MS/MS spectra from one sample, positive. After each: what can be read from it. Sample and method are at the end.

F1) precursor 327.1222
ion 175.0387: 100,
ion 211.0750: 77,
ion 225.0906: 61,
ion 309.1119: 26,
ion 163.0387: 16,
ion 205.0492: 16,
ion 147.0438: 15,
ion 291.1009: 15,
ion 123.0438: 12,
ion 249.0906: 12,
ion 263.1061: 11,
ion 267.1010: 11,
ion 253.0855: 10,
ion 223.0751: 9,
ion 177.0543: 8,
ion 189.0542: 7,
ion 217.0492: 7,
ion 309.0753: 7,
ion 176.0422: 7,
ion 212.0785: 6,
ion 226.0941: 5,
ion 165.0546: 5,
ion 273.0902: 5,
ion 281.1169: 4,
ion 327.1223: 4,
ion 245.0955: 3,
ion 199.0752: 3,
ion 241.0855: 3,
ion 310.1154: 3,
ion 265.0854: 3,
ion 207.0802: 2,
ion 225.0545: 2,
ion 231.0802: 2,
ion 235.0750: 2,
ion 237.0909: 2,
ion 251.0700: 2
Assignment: The ion is C19H19O5+. Retention time: 2.9 min.
Assigned peaks: 123.0438 = C7H7O2+ | 147.0438 = C9H7O2+ | 163.0387 = C9H7O3+ | 165.0546 = C9H9O3+ | 175.0387 = C10H7O3+ | 177.0543 = C10H9O3+ | 189.0542 = C11H9O3+ | 205.0492 = C11H9O4+ | 211.0750 = C14H11O2+ | 217.0492 = C12H9O4+ | 223.0751 = C15H11O2+ | 225.0906 = C15H13O2+ | 249.0906 = C17H13O2+ | 253.0855 = C16H13O3+ | 263.1061 = C18H15O2+ | 267.1010 = C17H15O3+ | 273.0902 = C19H13O2+ | 291.1009 = C19H15O3+ | 309.1119 = C19H17O4+ | 327.1223 = precursor

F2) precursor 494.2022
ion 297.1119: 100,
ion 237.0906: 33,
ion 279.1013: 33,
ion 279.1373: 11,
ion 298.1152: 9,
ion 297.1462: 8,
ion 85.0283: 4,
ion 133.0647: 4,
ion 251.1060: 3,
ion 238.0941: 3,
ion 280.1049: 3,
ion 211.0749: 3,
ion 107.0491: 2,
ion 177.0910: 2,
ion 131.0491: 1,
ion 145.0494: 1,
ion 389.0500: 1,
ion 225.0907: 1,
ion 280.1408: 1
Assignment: Likely formula C24H28O10 ([M+NH4]+, ion C24H32NO10+). Retention time: 2.9 min.
Assigned peaks: 237.0906 = C16H13O2+ | 279.1373 = C19H19O2+ | 297.1119 = C18H17O4+

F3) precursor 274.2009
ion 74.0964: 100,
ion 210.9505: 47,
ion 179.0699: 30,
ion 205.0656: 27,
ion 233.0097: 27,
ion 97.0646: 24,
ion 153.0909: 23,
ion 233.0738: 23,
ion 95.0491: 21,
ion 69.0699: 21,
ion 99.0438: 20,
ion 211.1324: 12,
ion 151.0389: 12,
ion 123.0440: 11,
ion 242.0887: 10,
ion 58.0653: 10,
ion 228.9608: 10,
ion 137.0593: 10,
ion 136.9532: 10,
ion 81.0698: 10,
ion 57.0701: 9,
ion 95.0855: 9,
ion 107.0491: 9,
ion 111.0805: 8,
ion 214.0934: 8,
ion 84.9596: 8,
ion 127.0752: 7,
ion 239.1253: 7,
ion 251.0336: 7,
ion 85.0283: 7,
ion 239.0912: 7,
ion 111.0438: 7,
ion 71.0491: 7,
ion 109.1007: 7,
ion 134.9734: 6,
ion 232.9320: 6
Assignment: The ion is C14H28NO4+. Retention time: 1.4 min.
Assigned peaks: 57.0701 = C4H9+ | 69.0699 = C5H9+ | 71.0491 = C4H7O+ | 81.0698 = C6H9+ | 85.0283 = C4H5O2+ | 95.0491 = C6H7O+ | 95.0855 = C7H11+ | 97.0646 = C6H9O+ | 99.0438 = C5H7O2+ | 107.0491 = C7H7O+ | 109.1007 = C8H13+ | 111.0438 = C6H7O2+ | 111.0805 = C7H11O+ | 123.0440 = C7H7O2+ | 127.0752 = C7H11O2+ | 137.0593 = C8H9O2+ | 211.1324 = C12H19O3+

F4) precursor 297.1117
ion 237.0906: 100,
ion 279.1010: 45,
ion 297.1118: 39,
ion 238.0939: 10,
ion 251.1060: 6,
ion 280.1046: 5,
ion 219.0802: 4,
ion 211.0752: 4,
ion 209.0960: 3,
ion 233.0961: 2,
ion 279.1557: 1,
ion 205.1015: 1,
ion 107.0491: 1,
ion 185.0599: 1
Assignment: The ion is C18H17O4+. Retention time: 2.8 min.
Assigned peaks: 219.0802 = C16H11O+ | 237.0906 = C16H13O2+ | 251.1060 = C17H15O2+ | 279.1010 = C18H15O3+ | 297.1118 = precursor

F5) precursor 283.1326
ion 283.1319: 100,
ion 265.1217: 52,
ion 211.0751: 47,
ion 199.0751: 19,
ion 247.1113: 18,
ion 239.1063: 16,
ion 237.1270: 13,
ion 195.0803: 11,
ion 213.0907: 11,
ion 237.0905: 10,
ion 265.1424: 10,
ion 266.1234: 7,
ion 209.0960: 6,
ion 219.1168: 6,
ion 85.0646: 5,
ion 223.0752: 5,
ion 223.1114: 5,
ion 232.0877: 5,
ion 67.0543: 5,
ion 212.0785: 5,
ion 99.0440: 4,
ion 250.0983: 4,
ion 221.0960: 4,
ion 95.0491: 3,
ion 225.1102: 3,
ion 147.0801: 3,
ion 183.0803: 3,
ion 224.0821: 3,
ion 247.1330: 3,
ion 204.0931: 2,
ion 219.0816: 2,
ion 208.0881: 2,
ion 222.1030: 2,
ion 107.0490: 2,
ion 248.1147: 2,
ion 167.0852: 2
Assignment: The ion is C18H19O3+. Retention time: 2.9 min.
Assigned peaks: 67.0543 = C5H7+ | 85.0646 = C5H9O+ | 95.0491 = C6H7O+ | 99.0440 = C5H7O2+ | 107.0490 = C7H7O+ | 147.0801 = C10H11O+ | 167.0852 = C13H11+ | 183.0803 = C13H11O+ | 195.0803 = C14H11O+ | 199.0751 = C13H11O2+ | 209.0960 = C15H13O+ | 211.0751 = C14H11O2+ | 213.0907 = C14H13O2+ | 219.1168 = C17H15+ | 221.0960 = C16H13O+ | 223.0752 = C15H11O2+ | 223.1114 = C16H15O+ | 237.0905 = C16H13O2+ | 237.1270 = C17H17O+ | 239.1063 = C16H15O2+ | 247.1113 = C18H15O+ | 265.1217 = C18H17O2+ | 283.1319 = precursor

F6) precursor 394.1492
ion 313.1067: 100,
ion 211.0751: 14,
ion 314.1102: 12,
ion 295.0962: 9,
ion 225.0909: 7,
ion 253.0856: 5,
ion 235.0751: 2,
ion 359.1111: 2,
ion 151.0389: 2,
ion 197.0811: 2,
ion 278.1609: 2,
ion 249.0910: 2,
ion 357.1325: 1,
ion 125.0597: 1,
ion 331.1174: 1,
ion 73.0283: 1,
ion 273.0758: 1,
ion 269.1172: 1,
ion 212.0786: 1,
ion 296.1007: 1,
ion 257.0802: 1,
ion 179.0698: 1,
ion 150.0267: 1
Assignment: Likely formula C19H20O8 ([M+NH4]+, ion C19H24NO8+). Retention time: 2.8 min.
Assigned peaks: 211.0751 = C14H11O2+ | 225.0909 = C15H13O2+ | 253.0856 = C16H13O3+ | 295.0962 = C18H15O4+ | 313.1067 = C18H17O5+

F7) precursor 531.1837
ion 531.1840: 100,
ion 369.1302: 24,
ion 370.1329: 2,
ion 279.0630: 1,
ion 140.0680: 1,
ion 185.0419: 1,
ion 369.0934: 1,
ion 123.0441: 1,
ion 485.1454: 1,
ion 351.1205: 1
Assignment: Likely formula C25H32O11 ([M+Na]+, ion C25H32NaO11+). Retention time: 2.9 min.
Assigned peaks: 279.0630 = C15H12NaO4+ | 369.1302 = C19H22NaO6+ | 531.1840 = precursor

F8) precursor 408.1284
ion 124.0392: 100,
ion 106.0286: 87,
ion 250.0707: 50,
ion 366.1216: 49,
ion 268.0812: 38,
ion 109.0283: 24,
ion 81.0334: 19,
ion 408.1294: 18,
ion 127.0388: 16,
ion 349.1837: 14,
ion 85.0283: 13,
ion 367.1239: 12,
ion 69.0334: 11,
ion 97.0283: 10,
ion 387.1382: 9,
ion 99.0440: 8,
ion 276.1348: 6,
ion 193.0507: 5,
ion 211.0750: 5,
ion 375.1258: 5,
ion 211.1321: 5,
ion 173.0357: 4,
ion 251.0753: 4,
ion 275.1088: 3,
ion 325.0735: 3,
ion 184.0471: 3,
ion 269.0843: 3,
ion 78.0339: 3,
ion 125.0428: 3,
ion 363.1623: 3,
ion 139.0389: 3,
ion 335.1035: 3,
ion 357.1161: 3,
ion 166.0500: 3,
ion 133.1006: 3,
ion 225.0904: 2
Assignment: Likely formula C19H21NO9 ([M+H]+, ion C19H22NO9+). Likely class: Organooxygen compounds. Retention time: 2.7 min.
Assigned peaks: 69.0334 = C4H5O+ | 81.0334 = C5H5O+ | 85.0283 = C4H5O2+ | 97.0283 = C5H5O2+ | 99.0440 = C5H7O2+ | 106.0286 = C6H4NO+ | 109.0283 = C6H5O2+ | 124.0392 = C6H6NO2+ | 127.0388 = C6H7O3+ | 211.0750 = C14H11O2+ | 250.0707 = C12H12NO5+ | 268.0812 = C12H14NO6+ | 408.1294 = precursor
Ranked candidates for C19H21NO9 [M+H]+: 0.10 COc1cc(O)ccc1OC1OC(COC(=O)c2cccnc2)C(O)C(O)C1O (in silico) | 0.04 COc1cc(OC2OC(COC(=O)c3cccnc3)C(O)C(O)C2O)ccc1O (in silico) | 0.86 not listed

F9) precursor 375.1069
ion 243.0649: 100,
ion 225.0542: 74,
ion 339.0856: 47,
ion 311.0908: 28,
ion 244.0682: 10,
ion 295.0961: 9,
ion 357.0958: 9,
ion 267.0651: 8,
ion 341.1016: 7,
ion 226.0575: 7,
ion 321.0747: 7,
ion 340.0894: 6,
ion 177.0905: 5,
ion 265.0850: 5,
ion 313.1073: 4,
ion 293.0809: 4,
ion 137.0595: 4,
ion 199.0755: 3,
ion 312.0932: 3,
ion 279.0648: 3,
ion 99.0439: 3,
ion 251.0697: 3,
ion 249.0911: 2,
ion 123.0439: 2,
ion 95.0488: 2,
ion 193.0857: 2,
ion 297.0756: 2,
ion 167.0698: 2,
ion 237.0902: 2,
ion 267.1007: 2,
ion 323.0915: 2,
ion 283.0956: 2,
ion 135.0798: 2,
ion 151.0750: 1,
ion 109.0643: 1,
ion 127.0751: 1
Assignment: The ion is C19H19O8+. Retention time: 3.0 min.
Assigned peaks: 177.0905 = C11H13O2+ | 225.0542 = C14H9O3+ | 243.0649 = C14H11O4+ | 265.0850 = C17H13O3+ | 267.0651 = C16H11O4+ | 295.0961 = C18H15O4+ | 311.0908 = C18H15O5+ | 321.0747 = C19H13O5+ | 339.0856 = C19H15O6+ | 357.0958 = C19H17O7+

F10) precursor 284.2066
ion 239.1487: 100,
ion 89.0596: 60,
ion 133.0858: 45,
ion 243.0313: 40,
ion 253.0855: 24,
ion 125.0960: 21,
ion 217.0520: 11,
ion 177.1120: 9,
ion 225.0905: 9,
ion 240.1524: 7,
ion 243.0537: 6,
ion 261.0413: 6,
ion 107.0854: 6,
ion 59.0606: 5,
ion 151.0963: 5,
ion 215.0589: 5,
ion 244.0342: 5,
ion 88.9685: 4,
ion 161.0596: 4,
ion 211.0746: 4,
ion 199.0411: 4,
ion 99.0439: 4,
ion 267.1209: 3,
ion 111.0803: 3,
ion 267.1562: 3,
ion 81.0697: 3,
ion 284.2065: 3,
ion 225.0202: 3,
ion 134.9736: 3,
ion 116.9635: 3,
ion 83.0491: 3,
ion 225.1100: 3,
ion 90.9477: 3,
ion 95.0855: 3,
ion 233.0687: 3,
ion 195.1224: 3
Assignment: Likely formula C12H26O6 ([M+NH4]+, ion C12H30NO6+). Retention time: 0.8 min.
Assigned peaks: 89.0596 = C4H9O2+ | 107.0854 = C8H11+ | 125.0960 = C8H13O+ | 133.0858 = C6H13O3+ | 151.0963 = C6H15O4+ | 239.1487 = C10H23O6+ | 284.2065 = precursor

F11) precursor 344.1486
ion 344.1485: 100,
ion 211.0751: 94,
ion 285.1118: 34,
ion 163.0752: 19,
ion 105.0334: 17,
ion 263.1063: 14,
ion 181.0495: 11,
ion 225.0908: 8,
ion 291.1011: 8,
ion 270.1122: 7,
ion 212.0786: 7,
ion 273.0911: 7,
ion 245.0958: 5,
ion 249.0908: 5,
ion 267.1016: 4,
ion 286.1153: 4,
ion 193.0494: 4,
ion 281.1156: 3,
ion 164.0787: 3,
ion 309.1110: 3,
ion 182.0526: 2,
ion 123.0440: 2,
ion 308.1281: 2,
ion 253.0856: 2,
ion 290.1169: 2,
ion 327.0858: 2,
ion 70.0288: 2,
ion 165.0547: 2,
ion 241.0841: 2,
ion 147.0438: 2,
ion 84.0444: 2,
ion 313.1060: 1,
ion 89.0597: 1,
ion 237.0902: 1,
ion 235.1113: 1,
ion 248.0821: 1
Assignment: Ion formula probably C19H22NO5+. Retention time: 1.1 min.
Assigned peaks: 105.0334 = C7H5O+ | 163.0752 = C10H11O2+ | 181.0495 = C9H9O4+ | 211.0751 = C14H11O2+ | 225.0908 = C15H13O2+ | 245.0958 = C18H13O+ | 249.0908 = C17H13O2+ | 263.1063 = C18H15O2+ | 267.1016 = C17H15O3+ | 270.1122 = C16H16NO3+ | 273.0911 = C19H13O2+ | 285.1118 = C17H17O4+ | 291.1011 = C19H15O3+ | 344.1485 = precursor

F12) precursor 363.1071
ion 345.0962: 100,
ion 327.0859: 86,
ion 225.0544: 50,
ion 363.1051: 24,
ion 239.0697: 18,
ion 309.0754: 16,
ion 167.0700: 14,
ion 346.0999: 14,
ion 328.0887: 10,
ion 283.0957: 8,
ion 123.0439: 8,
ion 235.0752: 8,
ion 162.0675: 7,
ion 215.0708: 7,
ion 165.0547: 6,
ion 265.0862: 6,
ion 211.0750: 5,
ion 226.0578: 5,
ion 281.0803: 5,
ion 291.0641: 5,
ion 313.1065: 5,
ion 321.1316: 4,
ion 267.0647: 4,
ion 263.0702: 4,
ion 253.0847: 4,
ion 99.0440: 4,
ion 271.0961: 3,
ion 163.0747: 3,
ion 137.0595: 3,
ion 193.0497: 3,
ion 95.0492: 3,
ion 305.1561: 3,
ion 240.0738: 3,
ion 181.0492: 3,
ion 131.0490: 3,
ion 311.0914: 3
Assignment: Likely formula C18H18O8 ([M+H]+, ion C18H19O8+). Retention time: 2.6 min.
Assigned peaks: 123.0439 = C7H7O2+ | 165.0547 = C9H9O3+ | 167.0700 = C9H11O3+ | 211.0750 = C14H11O2+ | 215.0708 = C13H11O3+ | 225.0544 = C14H9O3+ | 235.0752 = C16H11O2+ | 239.0697 = C15H11O3+ | 265.0862 = C17H13O3+ | 267.0647 = C16H11O4+ | 281.0803 = C17H13O4+ | 283.0957 = C17H15O4+ | 291.0641 = C18H11O4+ | 309.0754 = C18H13O5+ | 327.0859 = C18H15O6+ | 345.0962 = C18H17O7+ | 363.1051 = precursor

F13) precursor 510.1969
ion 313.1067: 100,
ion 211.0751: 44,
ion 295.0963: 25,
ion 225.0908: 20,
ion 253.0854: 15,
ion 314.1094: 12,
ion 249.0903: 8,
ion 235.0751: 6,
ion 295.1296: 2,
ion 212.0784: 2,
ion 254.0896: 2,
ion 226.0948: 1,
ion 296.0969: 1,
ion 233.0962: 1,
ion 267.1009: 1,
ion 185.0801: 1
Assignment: Likely formula C24H28O11 ([M+NH4]+, ion C24H32NO11+). Retention time: 2.0 min.
Assigned peaks: 211.0751 = C14H11O2+ | 225.0908 = C15H13O2+ | 235.0751 = C16H11O2+ | 249.0903 = C17H13O2+ | 253.0854 = C16H13O3+ | 313.1067 = C18H17O5+

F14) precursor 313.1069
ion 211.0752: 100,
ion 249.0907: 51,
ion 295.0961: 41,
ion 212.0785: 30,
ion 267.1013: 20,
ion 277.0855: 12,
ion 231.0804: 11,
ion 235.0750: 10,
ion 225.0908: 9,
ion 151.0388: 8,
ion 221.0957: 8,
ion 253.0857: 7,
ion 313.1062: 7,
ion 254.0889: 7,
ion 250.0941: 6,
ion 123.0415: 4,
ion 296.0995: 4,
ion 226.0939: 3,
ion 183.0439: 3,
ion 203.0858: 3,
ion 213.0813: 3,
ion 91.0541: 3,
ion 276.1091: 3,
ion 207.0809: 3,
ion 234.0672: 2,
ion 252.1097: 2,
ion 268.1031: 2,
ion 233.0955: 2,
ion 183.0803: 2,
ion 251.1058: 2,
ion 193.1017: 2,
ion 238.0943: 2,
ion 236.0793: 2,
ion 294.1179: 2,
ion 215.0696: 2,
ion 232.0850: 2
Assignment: The ion is C18H17O5+. Retention time: 2.6 min.
Assigned peaks: 151.0388 = C8H7O3+ | 211.0752 = C14H11O2+ | 221.0957 = C16H13O+ | 225.0908 = C15H13O2+ | 231.0804 = C17H11O+ | 235.0750 = C16H11O2+ | 249.0907 = C17H13O2+ | 253.0857 = C16H13O3+ | 267.1013 = C17H15O3+ | 277.0855 = C18H13O3+ | 295.0961 = C18H15O4+ | 313.1062 = precursor

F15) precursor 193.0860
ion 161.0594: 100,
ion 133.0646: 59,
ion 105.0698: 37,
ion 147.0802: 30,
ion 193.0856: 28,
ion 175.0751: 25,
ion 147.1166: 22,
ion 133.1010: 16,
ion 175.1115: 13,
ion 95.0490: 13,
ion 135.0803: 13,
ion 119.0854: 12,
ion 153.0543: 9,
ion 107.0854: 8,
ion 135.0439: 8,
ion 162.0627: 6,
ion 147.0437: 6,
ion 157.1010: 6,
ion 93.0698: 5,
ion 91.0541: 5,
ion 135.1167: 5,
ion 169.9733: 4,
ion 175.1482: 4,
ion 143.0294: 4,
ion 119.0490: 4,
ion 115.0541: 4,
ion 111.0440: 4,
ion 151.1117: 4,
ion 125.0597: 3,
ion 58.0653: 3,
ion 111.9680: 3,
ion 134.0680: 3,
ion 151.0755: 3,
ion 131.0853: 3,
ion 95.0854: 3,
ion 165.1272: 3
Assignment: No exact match. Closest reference: Vanylglycol, COc1cc(C(O)CO)ccc1O ([M+H-H2O]+ 167.0703), shifted by +26.0157 (+C2H2). That gives C11H13O3+. The scaffold is a hypothesis. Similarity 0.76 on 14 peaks. Retention time: 2.8 min.
Assigned peaks: 91.0541 = C7H7+ | 93.0698 = C7H9+ | 95.0490 = C6H7O+ | 105.0698 = C8H9+ | 107.0854 = C8H11+ | 111.0440 = C6H7O2+ | 119.0490 = C8H7O+ | 119.0854 = C9H11+ | 125.0597 = C7H9O2+ | 133.0646 = C9H9O+ | 135.0439 = C8H7O2+ | 135.0803 = C9H11O+ | 147.0802 = C10H11O+ | 151.0755 = C9H11O2+ | 153.0543 = C8H9O3+ | 161.0594 = C10H9O2+ | 175.0751 = C11H11O2+ | 193.0856 = precursor

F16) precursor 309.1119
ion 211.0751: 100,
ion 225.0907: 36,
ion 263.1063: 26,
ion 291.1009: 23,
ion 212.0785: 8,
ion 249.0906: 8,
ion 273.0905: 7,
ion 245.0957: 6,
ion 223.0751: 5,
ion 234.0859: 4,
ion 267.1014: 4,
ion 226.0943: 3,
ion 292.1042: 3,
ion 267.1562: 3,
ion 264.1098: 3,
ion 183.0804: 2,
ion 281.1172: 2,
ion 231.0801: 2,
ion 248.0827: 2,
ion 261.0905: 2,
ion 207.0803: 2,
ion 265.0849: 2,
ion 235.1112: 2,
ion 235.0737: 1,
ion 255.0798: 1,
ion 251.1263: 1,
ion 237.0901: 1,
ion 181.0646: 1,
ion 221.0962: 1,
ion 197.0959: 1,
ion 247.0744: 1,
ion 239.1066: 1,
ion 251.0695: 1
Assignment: The ion is C19H17O4+. Retention time: 2.9 min.
Assigned peaks: 211.0751 = C14H11O2+ | 223.0751 = C15H11O2+ | 225.0907 = C15H13O2+ | 245.0957 = C18H13O+ | 249.0906 = C17H13O2+ | 263.1063 = C18H15O2+ | 273.0905 = C19H13O2+ | 291.1009 = C19H15O3+

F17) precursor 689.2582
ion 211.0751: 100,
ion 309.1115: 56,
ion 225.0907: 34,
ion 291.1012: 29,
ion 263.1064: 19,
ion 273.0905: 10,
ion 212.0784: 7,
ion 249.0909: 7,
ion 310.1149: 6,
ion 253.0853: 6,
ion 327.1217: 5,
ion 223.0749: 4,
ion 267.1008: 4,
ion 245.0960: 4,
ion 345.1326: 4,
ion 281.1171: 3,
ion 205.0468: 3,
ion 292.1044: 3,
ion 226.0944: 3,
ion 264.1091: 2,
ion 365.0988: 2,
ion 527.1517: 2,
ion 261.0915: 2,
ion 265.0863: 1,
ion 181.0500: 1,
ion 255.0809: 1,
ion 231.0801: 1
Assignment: The ion is C38H41O12+. Retention time: 2.9 min.
Assigned peaks: 211.0751 = C14H11O2+ | 223.0749 = C15H11O2+ | 225.0907 = C15H13O2+ | 249.0909 = C17H13O2+ | 253.0853 = C16H13O3+ | 263.1064 = C18H15O2+ | 267.1008 = C17H15O3+ | 273.0905 = C19H13O2+ | 291.1012 = C19H15O3+ | 309.1115 = C19H17O4+ | 327.1217 = C19H19O5+
Ranked candidates for C19H20O6 [2M+H]+: 0.27 carpinontriol B, O=C1CCc2ccc(O)c(c2)-c2cc(ccc2O)CC(O)C(O)C1O | 0.15 Carpinontriol A, O=C1CC(O)C(O)Cc2ccc(O)c(c2)-c2cc(ccc2O)CC1O | 0.04 O=C1CC(O)Cc2ccc(O)c(c2)-c2cc(ccc2O)CC(O)C1O | 0.54 not listed

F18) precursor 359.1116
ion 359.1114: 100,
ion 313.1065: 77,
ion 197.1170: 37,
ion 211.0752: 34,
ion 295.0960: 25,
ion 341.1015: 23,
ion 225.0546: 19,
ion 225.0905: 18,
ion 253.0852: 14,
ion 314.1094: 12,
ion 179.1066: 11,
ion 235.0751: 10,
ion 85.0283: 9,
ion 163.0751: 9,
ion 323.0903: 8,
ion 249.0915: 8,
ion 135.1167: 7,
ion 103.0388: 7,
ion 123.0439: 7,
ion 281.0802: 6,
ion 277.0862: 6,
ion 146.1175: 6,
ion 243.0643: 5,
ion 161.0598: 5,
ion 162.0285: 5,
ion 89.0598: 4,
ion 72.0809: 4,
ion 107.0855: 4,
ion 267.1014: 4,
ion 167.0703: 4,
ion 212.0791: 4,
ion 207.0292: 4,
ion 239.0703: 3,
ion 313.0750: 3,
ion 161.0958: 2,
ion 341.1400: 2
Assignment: The ion is C19H19O7+. Retention time: 2.5 min.
Assigned peaks: 85.0283 = C4H5O2+ | 89.0598 = C4H9O2+ | 103.0388 = C4H7O3+ | 107.0855 = C8H11+ | 123.0439 = C7H7O2+ | 161.0598 = C10H9O2+ | 163.0751 = C10H11O2+ | 167.0703 = C9H11O3+ | 179.1066 = C11H15O2+ | 207.0292 = C10H7O5+ | 211.0752 = C14H11O2+ | 225.0546 = C14H9O3+ | 225.0905 = C15H13O2+ | 235.0751 = C16H11O2+ | 239.0703 = C15H11O3+ | 243.0643 = C14H11O4+ | 249.0915 = C17H13O2+ | 253.0852 = C16H13O3+ | 267.1014 = C17H15O3+ | 277.0862 = C18H13O3+ | 281.0802 = C17H13O4+ | 295.0960 = C18H15O4+ | 313.1065 = C18H17O5+ | 323.0903 = C19H15O5+ | 341.1015 = C19H17O6+ | 359.1114 = precursor

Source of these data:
Source given for the study: built environment
Mass spectrometer: Q Exactive
Preparation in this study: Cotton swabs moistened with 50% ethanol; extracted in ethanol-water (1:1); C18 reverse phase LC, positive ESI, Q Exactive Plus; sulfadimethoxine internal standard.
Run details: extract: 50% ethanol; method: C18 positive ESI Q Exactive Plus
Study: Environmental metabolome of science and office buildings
